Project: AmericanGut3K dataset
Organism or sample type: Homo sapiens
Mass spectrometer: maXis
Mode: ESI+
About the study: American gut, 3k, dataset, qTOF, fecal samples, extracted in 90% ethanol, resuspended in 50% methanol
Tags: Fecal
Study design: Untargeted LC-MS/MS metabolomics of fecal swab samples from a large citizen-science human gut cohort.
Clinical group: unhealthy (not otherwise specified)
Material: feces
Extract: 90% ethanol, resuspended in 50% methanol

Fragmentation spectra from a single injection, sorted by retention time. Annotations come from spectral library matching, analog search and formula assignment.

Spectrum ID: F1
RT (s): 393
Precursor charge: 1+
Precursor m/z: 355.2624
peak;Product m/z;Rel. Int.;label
1;355.260;10000;C24H35O2+ (precursor)
2;309.256;6235;C23H33+ (CH2O2 lost)
3;215.176;3760;C16H23+
4;147.116;2059;C11H15+
5;337.250;1792;C24H33O+ (H2O lost)
6;201.161;1694;C15H21+
7;121.101;1276;C9H13+
8;107.084;1114;C8H11+
9;159.116;1096;C12H15+
10;161.130;1044;C12H17+
Interpretation: Composition C24H35O2+; not identified further. Likely class: Steroids and steroid derivatives.

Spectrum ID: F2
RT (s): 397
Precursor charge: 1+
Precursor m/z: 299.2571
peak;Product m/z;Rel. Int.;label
1;299.257;10000;C18H35O3+ (precursor)
2;141.126;3210;C9H17O+
3;281.244;2495;C18H33O2+ (H2O lost)
4;253.251;2042;C17H33O+ (CH2O2 lost)
5;263.236;1647;C18H31O+ (2 H2O lost)
6;245.225;1598;C18H29+ (3 H2O lost)
7;97.100;1499;C7H13+
8;95.085;1147;C7H11+
9;111.115;945;C8H15+
10;109.100;909;C8H13+
Interpretation: Composition C18H35O3+; not identified further.

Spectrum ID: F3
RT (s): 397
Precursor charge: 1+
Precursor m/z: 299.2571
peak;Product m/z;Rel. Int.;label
1;299.257;10000;C18H35O3+ (precursor)
2;281.246;4426;C18H33O2+ (H2O lost)
3;141.126;3757;C9H17O+
4;253.252;3743;C17H33O+ (CH2O2 lost)
5;263.235;2722;C18H31O+ (2 H2O lost)
6;81.068;1786;C6H9+
7;245.224;1782;C18H29+ (3 H2O lost)
8;97.101;1556;C7H13+
9;95.084;1520;C7H11+
10;123.115;1121;C9H15+
Interpretation: Composition C18H35O3+; not identified further.

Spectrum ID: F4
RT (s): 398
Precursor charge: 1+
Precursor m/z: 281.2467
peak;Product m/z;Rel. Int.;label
1;141.126;10000;C9H17O+
2;253.251;7095;C17H33O+ (CO lost)
3;83.084;6401;C6H11+
4;95.084;5347;C7H11+
5;245.224;3677;C18H29+ (2 H2O lost)
6;109.100;3315;C8H13+
7;107.085;3264;C8H11+
8;123.117;3032;C9H15+
9;81.070;3008;C6H9+
10;235.241;2649;C17H31+ (CH2O2 lost)
Interpretation: Composition C18H33O2+; not identified further.

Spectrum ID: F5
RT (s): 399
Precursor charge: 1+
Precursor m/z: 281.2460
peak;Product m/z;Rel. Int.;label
1;141.127;10000;C9H17O+
2;123.115;5483;C9H15+
3;111.117;2720;C8H15+
4;133.098;1799;
5;281.244;1758;C18H33O2+ (precursor)
6;253.254;1715;
7;119.086;1632;
8;245.224;1527;C18H29+ (2 H2O lost)
9;95.084;1506;C7H11+
10;169.163;1401;
Interpretation: Composition C18H33O2+; not identified further.

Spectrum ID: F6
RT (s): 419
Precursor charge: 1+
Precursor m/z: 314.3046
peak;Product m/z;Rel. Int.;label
1;314.304;10000;C19H40NO2+ (precursor)
2;297.276;1738;C19H37O2+ (NH3 lost)
3;296.298;792;
4;95.084;758;C7H11+
5;255.228;551;C16H31O2+ (C3H9N lost)
6;109.098;400;
7;97.101;353;C7H13+
8;312.318;297;
9;298.289;264;
10;111.120;207;
Interpretation: Composition C19H40NO2+; not identified further.

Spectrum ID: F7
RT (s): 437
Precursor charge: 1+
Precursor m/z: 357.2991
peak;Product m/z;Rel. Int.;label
1;265.250;10000;C18H33O+ (C3H8O3 lost)
2;339.288;7812;C21H39O3+ (H2O lost)
3;121.100;4756;C9H13+
4;247.238;4143;C18H31+
5;97.099;3452;
6;81.067;2676;
7;95.085;2637;C7H11+
8;266.254;2622;
9;83.084;2283;C6H11+
10;340.292;2242;
Interpretation: [M+H]+ of C21H40O4. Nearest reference: MG 18:1; the fit is partial.

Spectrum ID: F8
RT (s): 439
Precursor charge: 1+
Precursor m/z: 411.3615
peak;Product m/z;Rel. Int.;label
1;411.360;10000;C29H47O+ (precursor)
2;217.192;3018;C16H25+
3;307.263;2881;
4;175.145;2104;C13H19+
5;203.178;2095;C15H23+
6;95.085;1794;C7H11+
7;177.165;1697;
8;121.101;1678;C9H13+
9;109.100;1514;C8H13+
10;147.116;1504;C11H15+
Interpretation: Composition C29H47O+; not identified further.
